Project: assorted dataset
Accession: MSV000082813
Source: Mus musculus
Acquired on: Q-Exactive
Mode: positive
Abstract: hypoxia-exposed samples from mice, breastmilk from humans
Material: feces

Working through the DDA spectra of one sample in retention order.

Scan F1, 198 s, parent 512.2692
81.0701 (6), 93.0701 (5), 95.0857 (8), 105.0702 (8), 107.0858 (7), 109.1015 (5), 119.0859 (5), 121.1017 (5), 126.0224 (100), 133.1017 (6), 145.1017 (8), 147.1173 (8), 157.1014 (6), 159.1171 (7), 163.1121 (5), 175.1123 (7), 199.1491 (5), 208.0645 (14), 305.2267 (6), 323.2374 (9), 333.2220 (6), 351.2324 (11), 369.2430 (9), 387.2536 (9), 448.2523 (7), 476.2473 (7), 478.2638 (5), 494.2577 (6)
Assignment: Level 3: related to the [M+H-2H2O]+ ion of (((3a,4b,7a)-3,4,7-trihydroxy-24-oxocholan-24-yl)amino)ethanesulfonic acid, CC(CCC(=O)NCCS(=O)(=O)O)C1CCC2C3C(O)CC4C(O)C(O)CCC4(C)C3CCC12C, with +O2 (+31.9898 Da). That gives C26H42NO7S+. Suggests two more oxygens. The link is tentative.
Peak assignments: 81.0701: C6H9+; 93.0701: C7H9+; 95.0857: C7H11+; 105.0702: C8H9+; 107.0858: C8H11+; 109.1015: C8H13+; 119.0859: C9H11+; 121.1017: C9H13+; 126.0224: C2H8NO3S+; 133.1017: C10H13+; 145.1017: C11H13+; 147.1173: C11H15+; 157.1014: C12H13+; 159.1171: C12H15+; 163.1121: C11H15O+; 175.1123: C12H15O+; 199.1491: C15H19+; 208.0645: C7H14NO4S+; 351.2324: C24H31O2+; 369.2430: C24H33O3+

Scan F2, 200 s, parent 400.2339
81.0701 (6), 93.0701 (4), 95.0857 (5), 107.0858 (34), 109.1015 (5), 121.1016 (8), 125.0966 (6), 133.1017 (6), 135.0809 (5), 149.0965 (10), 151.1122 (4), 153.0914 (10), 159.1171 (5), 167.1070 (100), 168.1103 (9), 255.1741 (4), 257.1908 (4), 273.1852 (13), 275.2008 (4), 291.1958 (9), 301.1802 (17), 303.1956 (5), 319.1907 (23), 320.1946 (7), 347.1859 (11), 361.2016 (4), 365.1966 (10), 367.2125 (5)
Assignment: Likely formula C20H30O7 ([M+NH4]+, ion C20H34NO7+). Estimated probability 0.92.
Peak assignments: 81.0701: C6H9+; 93.0701: C7H9+; 95.0857: C7H11+; 107.0858: C8H11+; 109.1015: C8H13+; 121.1016: C9H13+; 125.0966: C8H13O+; 133.1017: C10H13+; 135.0809: C9H11O+; 149.0965: C10H13O+; 151.1122: C10H15O+; 153.0914: C9H13O2+; 159.1171: C12H15+; 167.1070: C10H15O2+; 255.1741: C18H23O+; 257.1908: C18H25O+; 273.1852: C18H25O2+; 275.2008: C18H27O2+; 291.1958: C18H27O3+; 301.1802: C19H25O3+ (CH9NO4 lost); 303.1956: C19H27O3+ (CH7NO4 lost); 319.1907: C19H27O4+ (CH7NO3 lost); 347.1859: C20H27O5+ (2 H2O + NH3 lost); 365.1966: C20H29O6+ (H2O + NH3 lost)

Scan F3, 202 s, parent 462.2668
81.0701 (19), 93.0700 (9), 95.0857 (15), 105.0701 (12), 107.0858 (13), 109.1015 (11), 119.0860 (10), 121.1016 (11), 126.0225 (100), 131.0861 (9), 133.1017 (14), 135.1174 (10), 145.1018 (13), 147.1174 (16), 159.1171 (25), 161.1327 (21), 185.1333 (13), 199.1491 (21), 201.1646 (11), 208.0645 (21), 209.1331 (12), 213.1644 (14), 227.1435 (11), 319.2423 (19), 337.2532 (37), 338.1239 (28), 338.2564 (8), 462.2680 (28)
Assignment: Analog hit: (((7a,12b)-7,12-dihydroxy-24-oxocholan-24-yl)amino)ethanesulfonic acid | CC(CCC(=O)NCCS(=O)(=O)O)C1CCC2C3C(O)CC4CCCCC4(C)C3CC(O)C12C | [M+H-2H2O]+ | delta -2.0157 | -H2. That gives C26H40NO4S+. The link is tentative.
Peak assignments: 81.0701: C6H9+; 93.0700: C7H9+; 95.0857: C7H11+; 105.0701: C8H9+; 107.0858: C8H11+; 109.1015: C8H13+; 119.0860: C9H11+; 121.1016: C9H13+; 126.0225: C2H8NO3S+; 131.0861: C10H11+; 133.1017: C10H13+; 135.1174: C10H15+; 145.1018: C11H13+; 147.1174: C11H15+; 159.1171: C12H15+; 161.1327: C12H17+; 185.1333: C14H17+; 199.1491: C15H19+; 201.1646: C15H21+; 208.0645: C7H14NO4S+; 209.1331: C16H17+; 213.1644: C16H21+; 227.1435: C16H19O+; 319.2423: C24H31+; 337.2532: C24H33O+; 462.2680: precursor

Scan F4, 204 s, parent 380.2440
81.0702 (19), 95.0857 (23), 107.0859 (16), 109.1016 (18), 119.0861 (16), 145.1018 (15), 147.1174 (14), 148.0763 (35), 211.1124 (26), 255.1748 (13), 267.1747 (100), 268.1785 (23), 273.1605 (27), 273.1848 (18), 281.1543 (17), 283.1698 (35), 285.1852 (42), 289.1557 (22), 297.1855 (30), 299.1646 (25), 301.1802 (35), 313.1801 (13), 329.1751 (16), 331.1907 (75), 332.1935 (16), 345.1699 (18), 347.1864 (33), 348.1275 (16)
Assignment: Ion formula C21H34NO5+; adduct and structure open. Estimated probability 0.97.
Peak assignments: 81.0702: C6H9+; 95.0857: C7H11+; 107.0859: C8H11+; 109.1016: C8H13+; 119.0861: C9H11+; 145.1018: C11H13+; 147.1174: C11H15+; 255.1748: C18H23O+; 267.1747: C19H23O+; 273.1848: C18H25O2+; 281.1543: C19H21O2+ (C2H13NO3 lost); 283.1698: C19H23O2+ (C2H11NO3 lost); 285.1852: C19H25O2+ (C2H9NO3 lost); 297.1855: C20H25O2+ (CH9NO3 lost); 299.1646: C19H23O3+ (C2H11NO2 lost); 301.1802: C19H25O3+ (C2H9NO2 lost); 313.1801: C20H25O3+ (CH9NO2 lost); 331.1907: C20H27O4+ (CH7NO lost)

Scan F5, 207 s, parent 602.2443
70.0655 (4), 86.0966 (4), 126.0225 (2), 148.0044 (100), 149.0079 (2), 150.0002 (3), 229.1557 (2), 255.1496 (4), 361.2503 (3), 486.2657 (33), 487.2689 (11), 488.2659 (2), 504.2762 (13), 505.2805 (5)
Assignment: taurodeoxycholic acid 3-sulfate, CC(CCC(=O)NCCS(=O)(=O)O)C1CCC2C3CCC4CC(OS(=O)(=O)O)CCC4(C)C3CC(O)C12C or a close isomer (C26H45NO9S2, [M+Na]+). Estimated probability 0.96.
Peak assignments: 86.0966: C5H12N+; 148.0044: C2H7NNaO3S+; 504.2762: C26H43NNaO5S+ (H2O4S lost)
Ranked candidates for C26H45NO9S2 [M+Na]+: taurodeoxycholic acid 3-sulfate, CC(CCC(=O)NCCS(=O)(=O)O)C1CCC2C3CCC4CC(OS(=O)(=O)O)CCC4(C)C3CC(O)C12C: 35%; Taurochenodeoxycholic acid 3-sulfate, CC(CCC(=O)NCCS(=O)(=O)O)C1CCC2C3C(O)CC4CC(OS(=O)(=O)O)CCC4(C)C3CCC12C: 8%; Taurochenodeoxycholic acid 7-sulfate, CC(CCC(=O)NCCS(=O)(=O)O)C1CCC2C3C(OS(=O)(=O)O)CC4CC(O)CCC4(C)C3CCC12C: 5%; something else: 52%

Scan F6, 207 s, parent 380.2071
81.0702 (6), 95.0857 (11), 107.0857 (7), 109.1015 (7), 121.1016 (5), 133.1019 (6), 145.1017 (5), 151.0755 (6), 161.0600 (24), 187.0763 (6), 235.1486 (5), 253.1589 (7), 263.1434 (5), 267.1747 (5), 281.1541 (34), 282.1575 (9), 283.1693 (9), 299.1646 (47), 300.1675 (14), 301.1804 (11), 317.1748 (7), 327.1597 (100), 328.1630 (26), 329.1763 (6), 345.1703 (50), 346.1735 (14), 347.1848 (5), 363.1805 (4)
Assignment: Likely formula C20H26O6 ([M+NH4]+, ion C20H30NO6+). Estimated probability 0.97.
Peak assignments: 81.0702: C6H9+; 95.0857: C7H11+; 107.0857: C8H11+; 109.1015: C8H13+; 121.1016: C9H13+; 133.1019: C10H13+; 145.1017: C11H13+; 151.0755: C9H11O2+; 161.0600: C10H9O2+; 187.0763: C12H11O2+; 235.1486: C18H19+; 253.1589: C18H21O+; 263.1434: C19H19O+; 267.1747: C19H23O+; 281.1541: C19H21O2+ (CH9NO4 lost); 283.1693: C19H23O2+ (CH7NO4 lost); 299.1646: C19H23O3+ (CH7NO3 lost); 301.1804: C19H25O3+ (CH5NO3 lost); 317.1748: C19H25O4+ (CH5NO2 lost); 327.1597: C20H23O4+ (2 H2O + NH3 lost); 345.1703: C20H25O5+ (H2O + NH3 lost); 363.1805: C20H27O6+ (NH3 lost)

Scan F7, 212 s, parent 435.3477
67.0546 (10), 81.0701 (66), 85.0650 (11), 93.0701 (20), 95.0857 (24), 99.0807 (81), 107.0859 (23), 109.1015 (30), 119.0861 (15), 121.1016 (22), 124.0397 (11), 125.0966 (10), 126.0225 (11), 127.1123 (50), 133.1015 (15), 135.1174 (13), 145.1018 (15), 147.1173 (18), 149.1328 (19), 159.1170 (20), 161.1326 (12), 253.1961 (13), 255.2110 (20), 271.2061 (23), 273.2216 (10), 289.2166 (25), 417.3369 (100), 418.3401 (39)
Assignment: Ion formula C27H47O4+; adduct and structure open. Estimated probability 1.00.
Peak assignments: 67.0546: C5H7+; 81.0701: C6H9+; 85.0650: C5H9O+; 93.0701: C7H9+; 95.0857: C7H11+; 99.0807: C6H11O+; 107.0859: C8H11+; 109.1015: C8H13+; 119.0861: C9H11+; 121.1016: C9H13+; 125.0966: C8H13O+; 127.1123: C8H15O+; 133.1015: C10H13+; 135.1174: C10H15+; 145.1018: C11H13+; 147.1173: C11H15+; 149.1328: C11H17+; 159.1170: C12H15+; 161.1326: C12H17+; 273.2216: C19H29O+; 289.2166: C19H29O2+; 417.3369: C27H45O3+ (H2O lost)

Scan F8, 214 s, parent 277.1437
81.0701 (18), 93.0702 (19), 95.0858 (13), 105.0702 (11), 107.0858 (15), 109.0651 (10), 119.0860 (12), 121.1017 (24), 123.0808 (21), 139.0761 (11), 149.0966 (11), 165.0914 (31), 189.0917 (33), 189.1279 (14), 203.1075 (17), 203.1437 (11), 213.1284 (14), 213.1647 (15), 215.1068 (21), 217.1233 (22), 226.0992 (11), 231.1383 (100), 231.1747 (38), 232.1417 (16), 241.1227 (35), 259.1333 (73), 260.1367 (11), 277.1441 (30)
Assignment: Ion formula C16H21O4+; adduct and structure open. Estimated probability 0.99.
Peak assignments: 81.0701: C6H9+; 93.0702: C7H9+; 95.0858: C7H11+; 105.0702: C8H9+; 107.0858: C8H11+; 109.0651: C7H9O+; 119.0860: C9H11+; 121.1017: C9H13+; 123.0808: C8H11O+; 139.0761: C8H11O2+; 149.0966: C10H13O+; 165.0914: C10H13O2+; 189.0917: C12H13O2+ (C4H8O2 lost); 189.1279: C13H17O+ (C3H4O3 lost); 203.1075: C13H15O2+ (C3H6O2 lost); 203.1437: C14H19O+ (C2H2O3 lost); 213.1284: C15H17O+ (CH2O2 + H2O lost); 215.1068: C14H15O2+ (C2H6O2 lost); 217.1233: C14H17O2+ (C2H4O2 lost); 226.0992: C15H14O2+•; 231.1383: C15H19O2+ (CH2O2 lost); 241.1227: C16H17O2+ (2 H2O lost); 259.1333: C16H19O3+ (H2O lost); 277.1441: precursor
Ranked candidates: CC1=C(C)C(=O)C(CCC2(C)CCC(=O)O2)=C(C)C1=O as [M+H]+: 17%; Tocopheronic acid, CC1=C(C)C(=O)C(CCC(C)(O)CCC(=O)O)=C(C)C1=O as [M+H-H2O]+: 11%; CC(=CCC1=C(C)C(=O)C(C)=C(C)C1=O)CCC(=O)O as [M+H]+: 9%; something else: 63%

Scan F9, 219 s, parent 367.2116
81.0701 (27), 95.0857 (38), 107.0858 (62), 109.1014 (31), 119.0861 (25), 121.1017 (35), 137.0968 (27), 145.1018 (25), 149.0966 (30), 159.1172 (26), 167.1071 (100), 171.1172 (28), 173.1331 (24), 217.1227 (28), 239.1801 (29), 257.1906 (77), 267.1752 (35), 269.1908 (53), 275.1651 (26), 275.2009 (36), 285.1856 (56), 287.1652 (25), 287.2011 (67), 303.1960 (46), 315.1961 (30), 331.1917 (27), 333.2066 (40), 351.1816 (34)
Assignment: Ion formula C20H31O6+; adduct and structure open. Estimated probability 0.99.
Peak assignments: 81.0701: C6H9+; 95.0857: C7H11+; 107.0858: C8H11+; 109.1014: C8H13+; 119.0861: C9H11+; 121.1017: C9H13+; 137.0968: C9H13O+; 145.1018: C11H13+; 149.0966: C10H13O+; 159.1172: C12H15+; 167.1071: C10H15O2+; 171.1172: C13H15+; 173.1331: C13H17+; 217.1227: C14H17O2+; 239.1801: C18H23+; 257.1906: C18H25O+; 267.1752: C19H23O+; 269.1908: C19H25O+ (CH6O5 lost); 275.1651: C17H23O3+ (C3H8O3 lost); 275.2009: C18H27O2+ (C2H4O4 lost); 285.1856: C19H25O2+ (CH6O4 lost); 287.1652: C18H23O3+ (C2H8O3 lost); 287.2011: C19H27O2+ (CH4O4 lost); 303.1960: C19H27O3+ (CH2O2 + H2O lost); 331.1917: C20H27O4+ (2 H2O lost); 351.1816: C19H27O6+ (CH4 lost)

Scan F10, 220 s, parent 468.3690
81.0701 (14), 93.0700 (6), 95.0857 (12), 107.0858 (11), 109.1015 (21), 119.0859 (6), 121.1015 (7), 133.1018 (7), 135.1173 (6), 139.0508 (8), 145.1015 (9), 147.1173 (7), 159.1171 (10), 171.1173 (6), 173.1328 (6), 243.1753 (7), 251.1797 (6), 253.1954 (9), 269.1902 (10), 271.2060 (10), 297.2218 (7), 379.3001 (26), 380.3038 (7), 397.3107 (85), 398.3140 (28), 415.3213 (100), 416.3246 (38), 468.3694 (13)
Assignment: trihydroxycholestanoic acid, CC(CCCC(C)C1CCC2C3C(O)CC4CC(O)CCC4(C)C3CC(O)C12C)C(=O)O or a close isomer (C27H46O5, [M+NH4]+). Likely class: Steroids and steroid derivatives. Estimated probability 0.93.
Peak assignments: 81.0701: C6H9+; 93.0700: C7H9+; 95.0857: C7H11+; 107.0858: C8H11+; 109.1015: C8H13+; 119.0859: C9H11+; 121.1015: C9H13+; 133.1018: C10H13+; 135.1173: C10H15+; 145.1015: C11H13+; 147.1173: C11H15+; 159.1171: C12H15+; 171.1173: C13H15+; 173.1328: C13H17+; 243.1753: C17H23O+; 251.1797: C19H23+; 253.1954: C19H25+; 379.3001: C27H39O+ (H11NO4 lost); 397.3107: C27H41O2+ (H9NO3 lost); 415.3213: C27H43O3+ (2 H2O + NH3 lost); 468.3694: precursor
Ranked candidates for C27H46O5 [M+NH4]+: trihydroxycholestanoic acid, CC(CCCC(C)C1CCC2C3C(O)CC4CC(O)CCC4(C)C3CC(O)C12C)C(=O)O: 37%; CC(CCCC(C)C1CC(O)C2C3C(O)CC4CC(O)CCC4(C)C3CCC12C)C(=O)O: 3%; something else: 60%

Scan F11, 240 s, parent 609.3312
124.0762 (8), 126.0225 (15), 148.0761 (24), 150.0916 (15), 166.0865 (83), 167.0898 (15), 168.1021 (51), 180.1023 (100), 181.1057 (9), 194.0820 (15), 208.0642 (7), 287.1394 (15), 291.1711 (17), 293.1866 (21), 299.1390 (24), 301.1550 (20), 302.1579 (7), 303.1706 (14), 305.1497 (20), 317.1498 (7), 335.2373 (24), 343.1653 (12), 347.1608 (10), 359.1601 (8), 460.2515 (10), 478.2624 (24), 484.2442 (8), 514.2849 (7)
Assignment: Likely formula C33H44N4O7 ([M+H]+, ion C33H45N4O7+). Estimated probability 0.91.
Peak assignments: 124.0762: C7H10NO+; 148.0761: C9H10NO+; 150.0916: C9H12NO+; 166.0865: C9H12NO2+; 168.1021: C9H14NO2+; 180.1023: C10H14NO2+; 194.0820: C10H12NO3+; 287.1394: C16H19N2O3+; 291.1711: C16H23N2O3+; 293.1866: C16H25N2O3+; 299.1390: C17H19N2O3+; 301.1550: C17H21N2O3+; 303.1706: C17H23N2O3+; 305.1497: C16H21N2O4+; 317.1498: C17H21N2O4+; 335.2373: C24H31O+; 343.1653: C19H23N2O4+; 347.1608: C18H23N2O5+; 359.1601: C19H23N2O5+; 478.2624: C32H34N2O2+•; 484.2442: C26H34N3O6+

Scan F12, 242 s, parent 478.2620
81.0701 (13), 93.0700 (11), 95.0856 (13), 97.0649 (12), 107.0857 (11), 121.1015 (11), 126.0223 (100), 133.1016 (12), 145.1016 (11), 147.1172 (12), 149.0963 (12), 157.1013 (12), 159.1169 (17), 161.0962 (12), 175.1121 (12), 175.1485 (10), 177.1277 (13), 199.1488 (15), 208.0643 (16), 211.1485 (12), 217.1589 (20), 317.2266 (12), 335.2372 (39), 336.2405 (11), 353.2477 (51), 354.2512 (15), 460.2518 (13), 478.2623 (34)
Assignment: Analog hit: taurohyocholic acid | CC(CCC(=O)NCCS(=O)(=O)O)C1CCC2C3C(O)C(O)C4CC(O)CCC4(C)C3CCC12C | [M+H-2H2O]+ | delta -2.0157 | -H2. Ion formula C26H40NO5S+. The link is tentative.
Peak assignments: 81.0701: C6H9+; 93.0700: C7H9+; 95.0856: C7H11+; 107.0857: C8H11+; 121.1015: C9H13+; 126.0223: C2H8NO3S+; 133.1016: C10H13+; 145.1016: C11H13+; 147.1172: C11H15+; 157.1013: C12H13+; 159.1169: C12H15+; 161.0962: C11H13O+; 175.1121: C12H15O+; 175.1485: C13H19+; 177.1277: C12H17O+; 199.1488: C15H19+; 208.0643: C7H14NO4S+; 211.1485: C16H19+; 317.2266: C24H29+; 335.2372: C24H31O+; 353.2477: C24H33O2+; 460.2518: C26H38NO4S+ (H2O lost); 478.2623: precursor

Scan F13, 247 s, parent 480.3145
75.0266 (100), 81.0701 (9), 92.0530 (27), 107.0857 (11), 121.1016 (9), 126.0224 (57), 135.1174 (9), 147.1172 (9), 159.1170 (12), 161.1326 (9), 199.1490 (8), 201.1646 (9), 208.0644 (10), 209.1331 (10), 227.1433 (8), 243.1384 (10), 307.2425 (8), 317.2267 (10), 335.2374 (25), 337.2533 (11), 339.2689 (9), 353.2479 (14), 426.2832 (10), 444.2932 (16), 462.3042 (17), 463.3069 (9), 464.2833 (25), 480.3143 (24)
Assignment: Likely formula C27H45NO4S ([M+H]+, ion C27H46NO4S+). Estimated probability 0.89.
Peak assignments: 75.0266: C3H7S+; 81.0701: C6H9+; 92.0530: C3H10NS+; 107.0857: C8H11+; 121.1016: C9H13+; 126.0224: C2H8NO3S+; 135.1174: C10H15+; 147.1172: C11H15+; 159.1170: C12H15+; 161.1326: C12H17+; 199.1490: C15H19+; 201.1646: C15H21+; 208.0644: C7H14NO4S+; 209.1331: C16H17+; 227.1433: C16H19O+; 243.1384: C16H19O2+; 317.2267: C24H29+; 335.2374: C24H31O+; 337.2533: C24H33O+; 339.2689: C24H35O+; 353.2479: C24H33O2+; 426.2832: C27H40NOS+ (3 H2O lost); 444.2932: C27H42NO2S+ (2 H2O lost); 462.3042: C27H44NO3S+ (H2O lost); 464.2833: C26H42NO4S+ (CH4 lost); 480.3143: precursor
Ranked candidates for C27H45NO4S [M+H]+: CSCCNC(=O)CCC(C)C1CCC2C3C(O)CC4CC(O)CCC4(C)C3CC(=O)C12C (in silico): 22%; something else: 78%

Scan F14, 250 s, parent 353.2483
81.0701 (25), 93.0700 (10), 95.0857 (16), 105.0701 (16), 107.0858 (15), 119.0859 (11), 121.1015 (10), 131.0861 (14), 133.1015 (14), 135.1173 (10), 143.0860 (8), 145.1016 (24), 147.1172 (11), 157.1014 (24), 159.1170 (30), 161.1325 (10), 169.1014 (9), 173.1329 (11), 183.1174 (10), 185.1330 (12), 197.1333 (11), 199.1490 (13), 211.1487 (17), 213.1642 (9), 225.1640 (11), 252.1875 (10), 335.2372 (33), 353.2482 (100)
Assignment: Ion formula C24H33O2+; adduct and structure open. May be an in-source fragment. Estimated probability 0.99.
Peak assignments: 81.0701: C6H9+; 93.0700: C7H9+; 95.0857: C7H11+; 105.0701: C8H9+; 107.0858: C8H11+; 119.0859: C9H11+; 121.1015: C9H13+; 131.0861: C10H11+; 133.1015: C10H13+; 135.1173: C10H15+; 143.0860: C11H11+; 145.1016: C11H13+; 147.1172: C11H15+; 157.1014: C12H13+; 159.1170: C12H15+; 161.1325: C12H17+; 169.1014: C13H13+; 173.1329: C13H17+; 183.1174: C14H15+; 185.1330: C14H17+; 197.1333: C15H17+; 199.1490: C15H19+; 211.1487: C16H19+; 213.1642: C16H21+; 225.1640: C17H21+; 252.1875: C19H24+•; 335.2372: C24H31O+ (H2O lost); 353.2482: precursor

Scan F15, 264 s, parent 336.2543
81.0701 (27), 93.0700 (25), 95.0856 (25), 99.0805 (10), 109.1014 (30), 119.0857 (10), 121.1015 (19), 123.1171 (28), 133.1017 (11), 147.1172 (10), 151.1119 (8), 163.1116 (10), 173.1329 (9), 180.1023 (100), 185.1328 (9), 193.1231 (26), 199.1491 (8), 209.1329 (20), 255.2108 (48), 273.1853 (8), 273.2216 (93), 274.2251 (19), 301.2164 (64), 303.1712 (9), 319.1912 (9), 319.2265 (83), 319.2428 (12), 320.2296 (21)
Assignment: Ion formula C20H34NO3+; adduct and structure open. Likely class: Prenol lipids. Estimated probability 1.00.
Peak assignments: 81.0701: C6H9+; 93.0700: C7H9+; 95.0856: C7H11+; 99.0805: C6H11O+; 109.1014: C8H13+; 119.0857: C9H11+; 121.1015: C9H13+; 123.1171: C9H15+; 133.1017: C10H13+; 147.1172: C11H15+; 151.1119: C10H15O+; 163.1116: C11H15O+; 173.1329: C13H17+; 180.1023: C10H14NO2+; 193.1231: C12H17O2+; 255.2108: C19H27+ (CH7NO3 lost); 273.1853: C18H25O2+ (C2H9NO lost); 273.2216: C19H29O+ (CH5NO2 lost); 301.2164: C20H29O2+ (H2O + NH3 lost); 319.2265: C20H31O3+ (NH3 lost)

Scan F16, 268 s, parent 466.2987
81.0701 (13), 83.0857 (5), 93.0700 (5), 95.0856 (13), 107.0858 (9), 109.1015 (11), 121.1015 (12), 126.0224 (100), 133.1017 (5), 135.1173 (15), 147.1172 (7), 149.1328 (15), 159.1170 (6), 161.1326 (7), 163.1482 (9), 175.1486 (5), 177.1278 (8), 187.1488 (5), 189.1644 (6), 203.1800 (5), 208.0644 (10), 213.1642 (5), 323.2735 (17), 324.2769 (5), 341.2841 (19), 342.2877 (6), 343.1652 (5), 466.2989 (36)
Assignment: Ion formula C26H44NO4S+; adduct and structure open. Estimated probability 1.00.
Peak assignments: 81.0701: C6H9+; 83.0857: C6H11+; 93.0700: C7H9+; 95.0856: C7H11+; 107.0858: C8H11+; 109.1015: C8H13+; 121.1015: C9H13+; 126.0224: C2H8NO3S+; 133.1017: C10H13+; 135.1173: C10H15+; 147.1172: C11H15+; 149.1328: C11H17+; 159.1170: C12H15+; 161.1326: C12H17+; 163.1482: C12H19+; 175.1486: C13H19+; 177.1278: C12H17O+; 187.1488: C14H19+; 189.1644: C14H21+; 203.1800: C15H23+; 208.0644: C7H14NO4S+; 213.1642: C16H21+; 323.2735: C24H35+; 341.2841: C24H37O+; 466.2989: precursor

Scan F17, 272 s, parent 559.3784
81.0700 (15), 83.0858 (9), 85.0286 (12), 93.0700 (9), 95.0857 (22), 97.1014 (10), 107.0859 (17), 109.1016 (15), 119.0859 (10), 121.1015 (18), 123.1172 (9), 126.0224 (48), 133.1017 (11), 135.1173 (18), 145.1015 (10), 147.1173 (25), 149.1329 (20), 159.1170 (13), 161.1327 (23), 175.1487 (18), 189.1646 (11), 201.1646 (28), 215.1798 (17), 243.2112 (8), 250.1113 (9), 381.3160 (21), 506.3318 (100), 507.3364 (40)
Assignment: Level 3: related to the [M+NH4]+ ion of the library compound, CSCCC(NC(CO)C1(O)CCC2C3CCC4CC(O)CCC4(C)C3C(O)CC21C)C(=O)O, with +C3H6 (+42.0470 Da). That gives C29H51NO6S ([M+NH4]+). The scaffold is a hypothesis.
Peak assignments: 81.0700: C6H9+; 93.0700: C7H9+; 95.0857: C7H11+; 107.0859: C8H11+; 109.1016: C8H13+; 119.0859: C9H11+; 121.1015: C9H13+; 123.1172: C9H15+; 126.0224: C2H8NO3S+; 133.1017: C10H13+; 135.1173: C10H15+; 145.1015: C11H13+; 147.1173: C11H15+; 149.1329: C11H17+; 159.1170: C12H15+; 161.1327: C12H17+; 175.1487: C13H19+; 189.1646: C14H21+; 201.1646: C15H21+; 215.1798: C16H23+; 243.2112: C18H27+; 250.1113: C10H20NO4S+; 381.3160: C27H41O+; 506.3318: C29H48NO4S+ (2 H2O + NH3 lost)

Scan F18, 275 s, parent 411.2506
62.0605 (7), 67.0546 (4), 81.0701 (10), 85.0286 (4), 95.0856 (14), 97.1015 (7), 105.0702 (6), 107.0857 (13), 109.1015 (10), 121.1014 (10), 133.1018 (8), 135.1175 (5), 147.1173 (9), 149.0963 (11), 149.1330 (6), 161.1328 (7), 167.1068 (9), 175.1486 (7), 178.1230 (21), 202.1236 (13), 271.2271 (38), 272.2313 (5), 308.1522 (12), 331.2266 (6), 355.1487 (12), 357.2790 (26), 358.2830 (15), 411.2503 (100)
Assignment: Ion formula C24H36NaO4+; adduct and structure open. Likely class: Steroids and steroid derivatives. This ion alone may not settle the call. Estimated probability 0.93.
Peak assignments: 67.0546: C5H7+; 81.0701: C6H9+; 85.0286: C4H5O2+; 95.0856: C7H11+; 97.1015: C7H13+; 105.0702: C8H9+; 107.0857: C8H11+; 109.1015: C8H13+; 121.1014: C9H13+; 133.1018: C10H13+; 135.1175: C10H15+; 147.1173: C11H15+; 149.0963: C10H13O+; 149.1330: C11H17+; 161.1328: C12H17+; 167.1068: C10H15O2+; 175.1486: C13H19+; 271.2271: C16H31O3+; 411.2503: precursor

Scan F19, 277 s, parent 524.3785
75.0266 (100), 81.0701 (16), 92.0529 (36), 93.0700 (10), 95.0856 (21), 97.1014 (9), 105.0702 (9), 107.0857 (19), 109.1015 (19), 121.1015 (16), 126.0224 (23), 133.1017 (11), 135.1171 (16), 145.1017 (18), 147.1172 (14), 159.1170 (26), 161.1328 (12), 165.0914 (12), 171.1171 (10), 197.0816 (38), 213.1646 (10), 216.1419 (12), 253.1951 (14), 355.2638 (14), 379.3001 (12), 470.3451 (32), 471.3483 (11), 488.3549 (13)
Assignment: Best formula C30H53NO4S as [M+H]+; not identified further.
Peak assignments: 75.0266: C3H7S+; 81.0701: C6H9+; 92.0529: C3H10NS+; 93.0700: C7H9+; 95.0856: C7H11+; 97.1014: C7H13+; 105.0702: C8H9+; 107.0857: C8H11+; 109.1015: C8H13+; 121.1015: C9H13+; 126.0224: C2H8NO3S+; 133.1017: C10H13+; 135.1171: C10H15+; 145.1017: C11H13+; 147.1172: C11H15+; 159.1170: C12H15+; 161.1328: C12H17+; 165.0914: C10H13O2+; 171.1171: C13H15+; 197.0816: C10H13O4+; 213.1646: C16H21+; 216.1419: C11H22NOS+; 253.1951: C19H25+; 379.3001: C27H39O+; 470.3451: C30H48NOS+ (3 H2O lost); 488.3549: C30H50NO2S+ (2 H2O lost)

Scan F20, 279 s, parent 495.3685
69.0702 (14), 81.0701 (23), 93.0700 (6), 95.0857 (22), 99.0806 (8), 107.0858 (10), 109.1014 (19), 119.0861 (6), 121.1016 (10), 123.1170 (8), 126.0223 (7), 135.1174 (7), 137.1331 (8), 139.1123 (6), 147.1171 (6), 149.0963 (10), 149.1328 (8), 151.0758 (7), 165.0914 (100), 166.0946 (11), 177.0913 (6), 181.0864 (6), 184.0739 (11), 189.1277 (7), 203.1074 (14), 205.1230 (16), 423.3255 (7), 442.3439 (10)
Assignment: Likely formula C29H50O6 ([M+H]+, ion C29H51O6+). Estimated probability 0.91.
Peak assignments: 69.0702: C5H9+; 81.0701: C6H9+; 93.0700: C7H9+; 95.0857: C7H11+; 99.0806: C6H11O+; 107.0858: C8H11+; 109.1014: C8H13+; 119.0861: C9H11+; 121.1016: C9H13+; 123.1170: C9H15+; 135.1174: C10H15+; 137.1331: C10H17+; 139.1123: C9H15O+; 147.1171: C11H15+; 149.0963: C10H13O+; 149.1328: C11H17+; 151.0758: C9H11O2+; 165.0914: C10H13O2+; 177.0913: C11H13O2+; 181.0864: C10H13O3+; 184.0739: C9H12O4+•; 189.1277: C13H17O+; 203.1074: C13H15O2+; 205.1230: C13H17O2+; 423.3255: C29H43O2+ (H8O4 lost)

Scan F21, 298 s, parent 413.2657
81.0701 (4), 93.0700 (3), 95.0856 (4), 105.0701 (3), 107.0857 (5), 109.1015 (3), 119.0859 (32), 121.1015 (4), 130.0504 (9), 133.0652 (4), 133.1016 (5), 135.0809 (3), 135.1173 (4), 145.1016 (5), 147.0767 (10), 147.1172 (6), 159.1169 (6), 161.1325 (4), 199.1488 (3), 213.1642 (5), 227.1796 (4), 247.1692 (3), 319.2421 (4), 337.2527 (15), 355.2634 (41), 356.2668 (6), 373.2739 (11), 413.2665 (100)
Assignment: Ion formula C24H38NaO4+; adduct and structure open. Estimated probability 1.00.
Peak assignments: 81.0701: C6H9+; 93.0700: C7H9+; 95.0856: C7H11+; 105.0701: C8H9+; 107.0857: C8H11+; 109.1015: C8H13+; 119.0859: C9H11+; 121.1015: C9H13+; 133.0652: C9H9O+; 133.1016: C10H13+; 135.0809: C9H11O+; 135.1173: C10H15+; 145.1016: C11H13+; 147.1172: C11H15+; 159.1169: C12H15+; 161.1325: C12H17+; 199.1488: C15H19+; 213.1642: C16H21+; 227.1796: C17H23+; 247.1692: C16H23O2+; 319.2421: C24H31+ (H7NaO4 lost); 337.2527: C24H33O+ (H5NaO3 lost); 355.2634: C24H35O2+ (H3NaO2 lost); 413.2665: precursor

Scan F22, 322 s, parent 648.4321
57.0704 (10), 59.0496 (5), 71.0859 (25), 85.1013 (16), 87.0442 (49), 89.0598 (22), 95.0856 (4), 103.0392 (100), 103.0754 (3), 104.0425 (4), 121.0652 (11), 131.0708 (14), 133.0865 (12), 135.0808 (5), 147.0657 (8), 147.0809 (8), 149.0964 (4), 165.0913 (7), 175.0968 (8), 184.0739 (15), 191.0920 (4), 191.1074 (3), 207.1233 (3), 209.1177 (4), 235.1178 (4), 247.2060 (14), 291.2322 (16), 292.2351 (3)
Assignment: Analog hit: Nonoxynol-9 | CCCCCCCCCc1ccc(OCCOCCOCCOCCOCCOCCOCCOCCOCCO)cc1 | [M+NH4]+ | delta +13.9793 | +O -H2. Likely C33H58O11, observed as [M+NH4]+. Treat the relationship as a lead only.
Peak assignments: 57.0704: C4H9+; 71.0859: C5H11+; 85.1013: C6H13+; 87.0442: C4H7O2+; 89.0598: C4H9O2+; 103.0392: C4H7O3+; 121.0652: C8H9O+; 131.0708: C6H11O3+; 133.0865: C6H13O3+; 135.0808: C9H11O+; 147.0657: C6H11O4+; 147.0809: C10H11O+; 149.0964: C10H13O+; 165.0913: C10H13O2+; 175.0968: C8H15O4+; 191.0920: C8H15O5+; 191.1074: C12H15O2+; 209.1177: C12H17O3+; 235.1178: C10H19O6+; 247.2060: C17H27O+; 291.2322: C19H31O2+
